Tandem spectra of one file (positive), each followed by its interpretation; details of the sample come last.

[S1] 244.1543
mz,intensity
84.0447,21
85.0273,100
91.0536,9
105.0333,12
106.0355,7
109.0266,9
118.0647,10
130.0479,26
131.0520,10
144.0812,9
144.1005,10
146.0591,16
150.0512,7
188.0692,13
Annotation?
The ion is C12H22NO4+. (p = 1.00). Elutes at 1.4 min.
Peaks: m/z 84.0447 C4H6NO+ (C8H16O3 lost); m/z 85.0273 C4H5O2+ (C8H17NO2 lost); m/z 91.0536 C7H7+ (C5H15NO4 lost); m/z 105.0333 C7H5O+ (C5H17NO3 lost); m/z 118.0647 C8H8N+ (C4H14O4 lost); m/z 144.1005 C7H14NO2+ (C5H8O2 lost); m/z 146.0591 C9H8NO+ (C3H14O3 lost)

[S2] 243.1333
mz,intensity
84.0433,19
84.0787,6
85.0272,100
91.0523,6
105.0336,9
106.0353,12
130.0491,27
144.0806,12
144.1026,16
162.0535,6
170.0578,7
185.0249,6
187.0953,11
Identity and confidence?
The ion is C11H19N2O4+. (p = 0.99). Elutes at 1.5 min.
Possible structures for C11H18N2O4 [M+H]+ (probability): 5-amino-2-(hex-2-enoylamino)-5-oxopentanoic acid, CCCC=CC(=O)NC(CCC(N)=O)C(=O)O (in silico) (0.11); something else (0.89)
Peaks: m/z 84.0433 C4H6NO+ (C7H13NO3 lost); m/z 85.0272 C4H5O2+ (C7H14N2O2 lost); m/z 105.0336 C7H5O+ (C4H14N2O3 lost); m/z 130.0491 C5H8NO3+ (C6H11NO lost); m/z 144.0806 C10H10N+ (CH9NO4 lost); m/z 162.0535 C9H8NO2+ (C2H11NO2 lost); m/z 187.0953 C9H15O4+ (C2H4N2 lost)

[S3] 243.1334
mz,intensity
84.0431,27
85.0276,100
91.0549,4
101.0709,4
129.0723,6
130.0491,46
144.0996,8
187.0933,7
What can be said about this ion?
The ion is C11H19N2O4+. (p = 0.99). Elutes at 1.7 min.
Possible structures for C11H18N2O4 [M+H]+ (probability): 5-amino-2-(hex-2-enoylamino)-5-oxopentanoic acid, CCCC=CC(=O)NC(CCC(N)=O)C(=O)O (in silico) (0.11); something else (0.89)
Peaks: m/z 84.0431 C4H6NO+ (C7H13NO3 lost); m/z 85.0276 C4H5O2+ (C7H14N2O2 lost); m/z 101.0709 C4H9N2O+ (C7H10O3 lost); m/z 130.0491 C5H8NO3+ (C6H11NO lost)

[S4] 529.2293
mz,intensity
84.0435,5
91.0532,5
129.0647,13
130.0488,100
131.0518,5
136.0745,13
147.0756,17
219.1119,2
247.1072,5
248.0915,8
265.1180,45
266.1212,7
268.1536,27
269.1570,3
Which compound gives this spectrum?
The ion is C26H33N4O8+. Likely class: Carboxylic acids and derivatives. (p = 1.00). Elutes at 1.7 min.
Possible structures for C13H16N2O4 [2M+H]+ (probability): Phenylacetylglutamine, NC(=O)CCC(NC(=O)Cc1ccccc1)C(=O)O (0.30); something else (0.70)
Peaks: m/z 84.0435 C4H6NO+; m/z 91.0532 C7H7+; m/z 129.0647 C5H9N2O2+; m/z 130.0488 C5H8NO3+; m/z 136.0745 C8H10NO+; m/z 147.0756 C5H11N2O3+; m/z 247.1072 C13H15N2O3+; m/z 248.0915 C13H14NO4+; m/z 265.1180 C13H17N2O4+; m/z 268.1536 C14H22NO4+

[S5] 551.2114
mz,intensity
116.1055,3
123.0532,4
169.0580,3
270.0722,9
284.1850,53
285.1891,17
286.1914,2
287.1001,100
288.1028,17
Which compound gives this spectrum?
Unassigned. Elutes at 1.8 min.

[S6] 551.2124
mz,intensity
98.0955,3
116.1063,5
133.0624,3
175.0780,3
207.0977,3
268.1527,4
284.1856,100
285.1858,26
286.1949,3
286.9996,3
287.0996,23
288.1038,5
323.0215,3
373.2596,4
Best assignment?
No annotation. Elutes at 1.8 min.

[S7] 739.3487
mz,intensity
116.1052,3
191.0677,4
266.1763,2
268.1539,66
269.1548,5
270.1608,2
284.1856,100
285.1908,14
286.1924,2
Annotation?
Unknown. Elutes at 1.9 min.

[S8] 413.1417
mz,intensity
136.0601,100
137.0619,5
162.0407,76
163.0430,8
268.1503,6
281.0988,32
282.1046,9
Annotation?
N6-Threonylcarbamoyladenosine, C15H20N6O8, [M+H]+, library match (level 2). SMILES CC(O)C(NC(=O)Nc1ncnc2c1ncn2C1OC(CO)C(O)C1O)C(=O)O A positional isomer or stereoisomer could give the same spectrum. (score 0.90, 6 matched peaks). Elutes at 2.0 min.
Peaks: m/z 162.0407 C6H4N5O+

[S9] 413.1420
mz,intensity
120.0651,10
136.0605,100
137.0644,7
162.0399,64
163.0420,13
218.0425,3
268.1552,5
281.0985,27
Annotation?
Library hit: N6-Threonylcarbamoyladenosine; C15H20N6O8; [M+H]+; CC(O)C(NC(=O)Nc1ncnc2c1ncn2C1OC(CO)C(O)C1O)C(=O)O. Isomers are not excluded. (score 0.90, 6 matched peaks). Elutes at 2.1 min.
Peaks: m/z 120.0651 C4H10NO3+ (piece *NC(C(=O)O)C(C)O); m/z 162.0399 C6H4N5O+; m/z 281.0985 C10H13N6O4+ (piece *n1cnc2c(NC(=O)NC(C(=O)O)C(C)O)ncnc21)

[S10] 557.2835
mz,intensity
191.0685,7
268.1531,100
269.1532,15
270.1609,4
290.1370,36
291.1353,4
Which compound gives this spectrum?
Not annotated. Elutes at 2.2 min.

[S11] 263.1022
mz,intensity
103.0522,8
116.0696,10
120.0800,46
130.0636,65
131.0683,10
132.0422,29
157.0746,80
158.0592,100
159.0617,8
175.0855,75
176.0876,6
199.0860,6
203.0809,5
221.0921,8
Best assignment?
Likely formula C13H14N2O4 ([M+H]+, ion C13H15N2O4+). (p = 0.97). Elutes at 2.3 min.
Possible structures for C13H14N2O4 [M+H]+ (probability): 2-acetamido-3-(2-oxo-1,3-dihydroindol-3-yl)propanoic acid, CC(=O)NC(CC1C(=O)Nc2ccccc21)C(=O)O (0.30); CC(=O)N1C(C(=O)O)CC2(O)c3ccccc3NC12 (0.15); something else (0.55)
Peaks: m/z 116.0696 C5H10NO2+ (C8H5NO2 lost); m/z 120.0800 C8H10N+ (C5H5NO4 lost); m/z 130.0636 C9H8N+ (C4H7NO4 lost); m/z 157.0746 C10H9N2+ (C3H6O4 lost); m/z 158.0592 C10H8NO+ (C3H7NO3 lost); m/z 175.0855 C10H11N2O+ (C3H4O3 lost); m/z 199.0860 C12H11N2O+ (CH2O2 + H2O lost); m/z 203.0809 C11H11N2O2+ (C2H4O2 lost)

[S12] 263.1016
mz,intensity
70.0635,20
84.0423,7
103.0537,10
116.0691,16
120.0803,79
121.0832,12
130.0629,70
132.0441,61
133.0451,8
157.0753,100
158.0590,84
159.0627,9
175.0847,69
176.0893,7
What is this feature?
Likely formula C13H14N2O4 ([M+H]+, ion C13H15N2O4+). (p = 0.98). Elutes at 2.3 min.
Possible structures for C13H14N2O4 [M+H]+ (probability): 2-acetamido-3-(2-oxo-1,3-dihydroindol-3-yl)propanoic acid, CC(=O)NC(CC1C(=O)Nc2ccccc21)C(=O)O (0.40); CC(=O)N1C(C(=O)O)CC2(O)c3ccccc3NC12 (0.17); 2-acetamido-3-(4-hydroxy-1H-indol-3-yl)propanoic acid, CC(=O)NC(Cc1c[nH]c2cccc(O)c12)C(=O)O (0.03); something else (0.40)
Peaks: m/z 103.0537 C8H7+ (C5H8N2O4 lost); m/z 116.0691 C5H10NO2+ (C8H5NO2 lost); m/z 120.0803 C8H10N+ (C5H5NO4 lost); m/z 132.0441 C8H6NO+ (C5H9NO3 lost); m/z 157.0753 C10H9N2+ (C3H6O4 lost); m/z 158.0590 C10H8NO+ (C3H7NO3 lost); m/z 175.0847 C10H11N2O+ (C3H4O3 lost)

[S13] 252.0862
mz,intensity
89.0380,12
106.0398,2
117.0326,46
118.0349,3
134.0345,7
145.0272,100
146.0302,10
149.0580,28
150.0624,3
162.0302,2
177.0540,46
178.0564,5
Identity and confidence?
The ion is C12H14NO5+. (p = 0.99). Elutes at 2.7 min.
Peaks: m/z 89.0380 C7H5+ (C5H9NO5 lost); m/z 117.0326 C8H5O+ (C4H9NO4 lost); m/z 145.0272 C9H5O2+ (C3H9NO3 lost); m/z 149.0580 C9H9O2+ (C3H5NO3 lost); m/z 177.0540 C10H9O3+ (C2H5NO2 lost)

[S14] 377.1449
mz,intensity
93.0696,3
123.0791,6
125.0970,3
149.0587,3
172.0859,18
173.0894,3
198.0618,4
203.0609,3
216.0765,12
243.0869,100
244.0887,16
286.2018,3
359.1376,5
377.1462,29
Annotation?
C17H20N4O6, seen as [M+H]+; assigned to Riboflavin, Cc1cc2nc3c(=O)[nH]c(=O)nc-3n(CC(O)C(O)C(O)CO)c2cc1C. Likely class: Pteridines and derivatives. (p = 0.94). Elutes at 2.7 min.
Possible structures for C17H20N4O6 [M+H]+ (probability): Riboflavin, Cc1cc2nc3c(=O)[nH]c(=O)nc-3n(CC(O)C(O)C(O)CO)c2cc1C (0.94); something else (0.06)
Peaks: m/z 123.0791 C8H11O+; m/z 172.0859 C10H10N3+; m/z 243.0869 C12H11N4O2+ (piece *n1c2nc(=O)[nH]c(=O)c-2nc2cc(C)c(C)cc21); m/z 377.1462 C17H21N4O6+ precursor

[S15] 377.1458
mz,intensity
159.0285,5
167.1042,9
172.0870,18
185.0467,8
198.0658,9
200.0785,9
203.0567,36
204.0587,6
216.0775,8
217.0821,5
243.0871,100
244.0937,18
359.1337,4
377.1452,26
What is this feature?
Formula C17H20N4O6, ion [M+H]+. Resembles Riboflavin (Cc1cc2nc3c(=O)[nH]c(=O)nc-3n(CC(O)C(O)C(O)CO)c2cc1C) but not peak for peak; possibly an isomer. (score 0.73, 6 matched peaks). Elutes at 2.8 min.
Peaks: m/z 198.0658 C11H8N3O+ (C6H13NO5 lost); m/z 243.0871 C12H11N4O2+ (C5H10O4 lost); m/z 359.1337 C17H19N4O5+ (H2O lost); m/z 377.1452 C17H21N4O6+ precursor

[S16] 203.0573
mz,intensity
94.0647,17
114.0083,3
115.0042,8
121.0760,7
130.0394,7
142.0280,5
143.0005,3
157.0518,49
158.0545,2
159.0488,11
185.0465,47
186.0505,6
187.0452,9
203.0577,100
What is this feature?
Likely formula C8H11ClN2O2 ([M+H]+, ion C8H12ClN2O2+). (p = 0.96). Elutes at 2.9 min.
Possible structures for C8H11ClN2O2 [M+H]+ (probability): 2-butyl-5-chloro-1H-imidazole-4-carboxylic acid, CCCCc1nc(C(=O)O)c(Cl)[nH]1 (0.41); something else (0.59)
Peaks: m/z 94.0647 C6H8N+ (C2H4ClNO2 lost); m/z 115.0042 C4H4ClN2+ (C4H8O2 lost); m/z 121.0760 C7H9N2+ (CH3ClO2 lost); m/z 143.0005 C5H4ClN2O+ (C3H8O lost); m/z 157.0518 C7H10ClN2+ (CH2O2 lost); m/z 185.0465 C8H10ClN2O+ (H2O lost); m/z 203.0577 C8H12ClN2O2+ precursor

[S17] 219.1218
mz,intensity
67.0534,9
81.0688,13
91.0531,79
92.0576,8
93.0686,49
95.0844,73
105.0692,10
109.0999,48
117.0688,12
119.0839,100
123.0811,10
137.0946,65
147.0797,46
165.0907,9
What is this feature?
Likely formula C10H18O5 ([M+H]+, ion C10H19O5+). (p = 0.99). Elutes at 3.0 min.
Possible structures for C10H18O5 [M+H]+ (probability): 5-Hydroxysebacate, O=C(O)CCCCC(O)CCCC(=O)O (0.07); Hydroxysebacic acid, O=C(O)CCCCCCC(O)CC(=O)O (0.04); something else (0.89)
Peaks: m/z 67.0534 C5H7+ (C5H12O5 lost); m/z 81.0688 C6H9+ (C4H10O5 lost); m/z 91.0531 C7H7+ (C3H12O5 lost); m/z 93.0686 C7H9+ (C3H10O5 lost); m/z 95.0844 C7H11+ (C3H8O5 lost); m/z 105.0692 C8H9+ (C2H10O5 lost); m/z 109.0999 C8H13+ (C2H6O5 lost); m/z 117.0688 C9H9+ (CH10O5 lost); m/z 119.0839 C9H11+ (CH8O5 lost); m/z 137.0946 C9H13O+ (CH6O4 lost); m/z 147.0797 C10H11O+ (H8O4 lost); m/z 165.0907 C10H13O2+ (3 H2O lost)

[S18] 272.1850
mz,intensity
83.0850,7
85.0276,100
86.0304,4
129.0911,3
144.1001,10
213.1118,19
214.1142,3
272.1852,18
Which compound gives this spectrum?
Lipid: CAR 7:1 (C14H25NO4, [M+H]+). The chain is known only by its carbons and double bonds. Elutes at 3.0 min.
Peaks: m/z 83.0850 C6H11+ (C8H15NO4 lost); m/z 85.0276 C4H5O2+ (C10H21NO2 lost); m/z 144.1001 C7H14NO2+ (C7H12O2 lost); m/z 213.1118 C11H17O4+ (C3H9N lost); m/z 272.1852 C14H26NO4+ precursor

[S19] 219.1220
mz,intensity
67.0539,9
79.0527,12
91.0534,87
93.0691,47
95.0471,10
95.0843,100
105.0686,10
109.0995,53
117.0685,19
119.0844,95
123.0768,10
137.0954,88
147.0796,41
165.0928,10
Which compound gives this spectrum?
Likely formula C10H18O5 ([M+H]+, ion C10H19O5+). (p = 0.99). Elutes at 3.0 min.
Possible structures for C10H18O5 [M+H]+ (probability): 5-Hydroxysebacate, O=C(O)CCCCC(O)CCCC(=O)O (0.07); Hydroxysebacic acid, O=C(O)CCCCCCC(O)CC(=O)O (0.04); something else (0.89)
Peaks: m/z 67.0539 C5H7+ (C5H12O5 lost); m/z 91.0534 C7H7+ (C3H12O5 lost); m/z 93.0691 C7H9+ (C3H10O5 lost); m/z 95.0843 C7H11+ (C3H8O5 lost); m/z 105.0686 C8H9+ (C2H10O5 lost); m/z 109.0995 C8H13+ (C2H6O5 lost); m/z 117.0685 C9H9+ (CH10O5 lost); m/z 119.0844 C9H11+ (CH8O5 lost); m/z 137.0954 C9H13O+ (CH6O4 lost); m/z 147.0796 C10H11O+ (H8O4 lost)

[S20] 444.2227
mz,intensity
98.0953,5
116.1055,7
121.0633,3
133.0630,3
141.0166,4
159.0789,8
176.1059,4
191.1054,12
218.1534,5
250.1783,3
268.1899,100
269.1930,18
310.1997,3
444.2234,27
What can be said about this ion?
Likely formula C21H33NO9 ([M+H]+, ion C21H34NO9+). (p = 0.99). Elutes at 3.0 min.
Possible structures for C21H33NO9 [M+H]+ (probability): COCCc1ccc(OCC(CNC(C)C)OC2OC(C(=O)O)C(O)C(O)C2O)cc1 (in silico) (0.22); something else (0.78)
Peaks: m/z 98.0953 C6H12N+; m/z 116.1055 C6H14NO+; m/z 159.0789 C11H11O+; m/z 191.1054 C12H15O2+; m/z 218.1534 C14H20NO+; m/z 268.1899 C15H26NO3+ (C6H8O6 lost); m/z 444.2234 C21H34NO9+ precursor

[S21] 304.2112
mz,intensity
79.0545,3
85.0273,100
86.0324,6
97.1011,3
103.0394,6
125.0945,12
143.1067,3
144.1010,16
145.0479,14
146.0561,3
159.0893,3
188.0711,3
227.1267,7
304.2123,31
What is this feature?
[M+H]+ of CAR 8:0;O, C15H29NO5 (rule-based lipid annotation). Elutes at 3.1 min.
Peaks: m/z 85.0273 C4H5O2+; m/z 103.0394 C4H7O3+; m/z 125.0945 C8H13O+ (C7H17NO4 lost); m/z 144.1010 C7H14NO2+ (C8H16O3 lost); m/z 145.0479 C6H9O4+ (C9H21NO lost); m/z 227.1267 C12H19O4+ (C3H11NO lost); m/z 304.2123 C15H30NO5+ precursor

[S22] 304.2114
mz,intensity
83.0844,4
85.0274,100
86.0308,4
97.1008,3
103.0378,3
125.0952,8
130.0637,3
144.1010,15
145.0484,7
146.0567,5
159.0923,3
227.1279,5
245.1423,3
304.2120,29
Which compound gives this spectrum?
Fragments are those of a acylcarnitine. Mass fits CAR 8:0;O, C15H29NO5, as [M+H]+. Elutes at 3.1 min.
Peaks: m/z 85.0274 C4H5O2+; m/z 125.0952 C8H13O+ (C7H17NO4 lost); m/z 144.1010 C7H14NO2+ (C8H16O3 lost); m/z 145.0484 C6H9O4+ (C9H21NO lost); m/z 304.2120 C15H30NO5+ precursor

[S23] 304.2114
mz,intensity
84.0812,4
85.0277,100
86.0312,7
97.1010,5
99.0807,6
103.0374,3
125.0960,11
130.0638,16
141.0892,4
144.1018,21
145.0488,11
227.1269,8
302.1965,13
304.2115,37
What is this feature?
acylcarnitine; CAR 8:0;O; C15H29NO5; [M+H]+. The places of the oxygens and of any double bond are not determined. Elutes at 3.2 min.
Peaks: m/z 85.0277 C4H5O2+; m/z 97.1010 C7H13+; m/z 99.0807 C6H11O+; m/z 125.0960 C8H13O+ (C7H17NO4 lost); m/z 130.0638 C9H8N+ (C6H22O5 lost); m/z 144.1018 C7H14NO2+ (C8H16O3 lost); m/z 145.0488 C6H9O4+ (C9H21NO lost); m/z 227.1269 C12H19O4+ (C3H11NO lost); m/z 304.2115 C15H30NO5+ precursor

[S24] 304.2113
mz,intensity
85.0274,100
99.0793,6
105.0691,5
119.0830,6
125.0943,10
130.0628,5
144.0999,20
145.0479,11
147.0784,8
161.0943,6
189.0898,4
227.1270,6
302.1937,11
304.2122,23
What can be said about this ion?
Lipid: CAR 8:0;O (C15H29NO5, [M+H]+). The places of the oxygens and of any double bond are not determined. Elutes at 3.2 min.
Peaks: m/z 85.0274 C4H5O2+; m/z 99.0793 C6H11O+; m/z 105.0691 C8H9+ (C7H21NO5 lost); m/z 145.0479 C6H9O4+ (C9H21NO lost); m/z 161.0943 C11H13O+ (C4H17NO4 lost); m/z 227.1270 C12H19O4+ (C3H11NO lost); m/z 304.2122 C15H30NO5+ precursor

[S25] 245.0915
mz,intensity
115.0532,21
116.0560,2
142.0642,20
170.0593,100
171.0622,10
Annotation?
Likely formula C13H12N2O3 ([M+H]+, ion C13H13N2O3+). Likely class: Carboxylic acids and derivatives. (p = 1.00). Elutes at 3.3 min.
Possible structures for C13H12N2O3 [M+H]+ (probability): Indolyl-3-acryloylglycine, O=C(O)CNC(=O)C=Cc1c[nH]c2ccccc12 (0.30); 2-[3-(1H-indol-2-yl)prop-2-enoylamino]acetic acid, O=C(O)CNC(=O)C=Cc1cc2ccccc2[nH]1 (0.18); something else (0.52)
Peaks: m/z 115.0532 C9H7+ (C4H6N2O3 lost); m/z 142.0642 C10H8N+ (C3H5NO3 lost); m/z 170.0593 C11H8NO+ (C2H5NO2 lost)

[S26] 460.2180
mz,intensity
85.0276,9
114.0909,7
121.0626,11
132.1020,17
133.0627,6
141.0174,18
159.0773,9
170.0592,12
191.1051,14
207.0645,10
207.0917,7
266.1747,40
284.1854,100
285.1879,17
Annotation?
Likely formula C21H33NO10 ([M+H]+, ion C21H34NO10+). (p = 0.91). Elutes at 3.3 min.
Peaks: m/z 85.0276 C4H5O2+; m/z 114.0909 C6H12NO+; m/z 132.1020 C6H14NO2+; m/z 141.0174 C6H5O4+; m/z 170.0592 C11H8NO+; m/z 191.1051 C12H15O2+; m/z 207.0645 C11H11O4+; m/z 266.1747 C15H24NO3+ (C6H10O7 lost); m/z 284.1854 C15H26NO4+ (C6H8O6 lost)

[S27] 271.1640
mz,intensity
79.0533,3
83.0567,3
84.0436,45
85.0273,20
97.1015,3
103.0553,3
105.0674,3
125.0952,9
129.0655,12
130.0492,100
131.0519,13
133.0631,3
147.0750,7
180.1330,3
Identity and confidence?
Likely formula C13H22N2O4 ([M+H]+, ion C13H23N2O4+). Likely class: Carboxylic acids and derivatives. (p = 0.93). Elutes at 3.4 min.
Peaks: m/z 84.0436 C4H6NO+ (C9H17NO3 lost); m/z 85.0273 C4H5O2+ (C9H18N2O2 lost); m/z 125.0952 C8H13O+ (C5H10N2O3 lost); m/z 129.0655 C5H9N2O2+ (C8H14O2 lost); m/z 130.0492 C5H8NO3+ (C8H15NO lost); m/z 147.0750 C5H11N2O3+ (C8H12O lost)

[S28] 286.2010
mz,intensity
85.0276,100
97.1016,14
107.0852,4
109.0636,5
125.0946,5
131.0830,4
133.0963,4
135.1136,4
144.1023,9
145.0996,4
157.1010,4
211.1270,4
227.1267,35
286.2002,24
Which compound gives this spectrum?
acylcarnitine; CAR 8:1; C15H27NO4; [M+H]+. Elutes at 3.5 min.
Peaks: m/z 85.0276 C4H5O2+; m/z 97.1016 C7H13+ (C8H15NO4 lost); m/z 107.0852 C8H11+ (C7H17NO4 lost); m/z 109.0636 C7H9O+ (C8H19NO3 lost); m/z 125.0946 C8H13O+ (C7H15NO3 lost); m/z 227.1267 C12H19O4+ (C3H9N lost); m/z 286.2002 C15H28NO4+ precursor

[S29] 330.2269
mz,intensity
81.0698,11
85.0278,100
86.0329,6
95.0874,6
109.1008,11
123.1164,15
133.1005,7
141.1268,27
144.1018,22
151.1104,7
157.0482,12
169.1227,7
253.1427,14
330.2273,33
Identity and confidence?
Fragments are those of a acylcarnitine. Mass fits CAR 10:1;O, C17H31NO5, as [M+H]+. Elutes at 3.6 min.
Peaks: m/z 81.0698 C6H9+; m/z 85.0278 C4H5O2+; m/z 109.1008 C8H13+; m/z 123.1164 C9H15+; m/z 133.1005 C10H13+ (C7H19NO5 lost); m/z 141.1268 C9H17O+ (C8H15NO4 lost); m/z 144.1018 C7H14NO2+ (C10H18O3 lost); m/z 151.1104 C10H15O+ (C7H17NO4 lost); m/z 157.0482 C7H9O4+ (C10H23NO lost); m/z 253.1427 C14H21O4+ (C3H11NO lost); m/z 330.2273 C17H32NO5+ precursor

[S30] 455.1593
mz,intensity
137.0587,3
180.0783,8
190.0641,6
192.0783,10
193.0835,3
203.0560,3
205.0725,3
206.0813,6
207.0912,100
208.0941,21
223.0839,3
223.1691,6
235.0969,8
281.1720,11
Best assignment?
Likely formula C22H23ClN6O3 ([M+H]+, ion C22H24ClN6O3+). (p = 0.82). Elutes at 3.6 min.
Possible structures for C22H23ClN6O3 [M+H]+ (probability): CC(O)CC(O)c1nc(Cl)c(CO)n1Cc1ccc(-c2ccccc2-c2nn[nH]n2)cc1 (in silico) (0.17); something else (0.83)
Peaks: m/z 180.0783 C7H15ClNO2+; m/z 190.0641 C14H8N+; m/z 192.0783 C8H15ClNO2+

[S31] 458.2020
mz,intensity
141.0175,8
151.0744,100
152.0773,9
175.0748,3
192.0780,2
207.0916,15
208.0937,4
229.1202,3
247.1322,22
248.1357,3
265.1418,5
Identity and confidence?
Likely formula C21H28O10 ([M+NH4]+, ion C21H32NO10+). (p = 0.98). Elutes at 3.7 min.
Possible structures for C21H28O10 [M+NH4]+ (probability): gamma-CEHC glucuronide, Cc1c(OC2OC(C(=O)O)C(O)C(O)C2O)cc2c(c1C)OC(C)(CCC(=O)O)CC2 (0.45); something else (0.55)
Peaks: m/z 141.0175 C6H5O4+; m/z 151.0744 C9H11O2+; m/z 247.1322 C15H19O3+; m/z 265.1418 C15H21O4+ (C6H11NO6 lost)

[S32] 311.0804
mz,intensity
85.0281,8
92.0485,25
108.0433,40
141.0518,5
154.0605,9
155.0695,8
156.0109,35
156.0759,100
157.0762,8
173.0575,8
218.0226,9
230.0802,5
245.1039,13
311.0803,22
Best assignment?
Neutral formula C12H14N4O4S ([M+H]+); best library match Sulfadimethoxine, SMILES COc1cc(NS(=O)(=O)c2ccc(N)cc2)nc(OC)n1. The spectrum does not separate it from Sulfadoxine (COc1ncnc(NS(=O)(=O)c2ccc(N)cc2)c1OC). Elutes at 3.8 min.
Peaks: m/z 92.0485 C6H6N+; m/z 108.0433 C6H6NO+; m/z 154.0605 C6H8N3O2+ (C6H7NO2S lost); m/z 155.0695 C8H11O3+ (C4H4N4OS lost); m/z 156.0109 C6H6NO2S+ (C6H9N3O2 lost); m/z 156.0759 C6H10N3O2+ (C6H5NO2S lost); m/z 218.0226 C6H8N3O4S+ (C6H7N lost); m/z 311.0803 C12H15N4O4S+ precursor

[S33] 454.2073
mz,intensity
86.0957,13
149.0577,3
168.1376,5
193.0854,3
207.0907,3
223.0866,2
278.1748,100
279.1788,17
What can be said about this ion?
Likely formula C22H31NO9 ([M+H]+, ion C22H32NO9+). Likely class: Organooxygen compounds. (p = 0.99). Elutes at 3.8 min.
Possible structures for C22H31NO9 [M+H]+ (probability): O=C(O)C1OC(Oc2cc(CCCCC(=O)N3CCCCC3)ccc2O)C(O)C(O)C1O (in silico) (0.12); O=C(O)C1OC(Oc2ccc(CCCCC(=O)N3CCCCC3)cc2O)C(O)C(O)C1O (in silico) (0.10); something else (0.78)
Peaks: m/z 86.0957 C5H12N+; m/z 168.1376 C10H18NO+; m/z 278.1748 C16H24NO3+ (C6H8O6 lost)

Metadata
Source: Homo sapiens
Instrument: maXis
Sample: material: urine; treatment: shipping simulation
Title: Urine Storage Study 5.16.22
Tags: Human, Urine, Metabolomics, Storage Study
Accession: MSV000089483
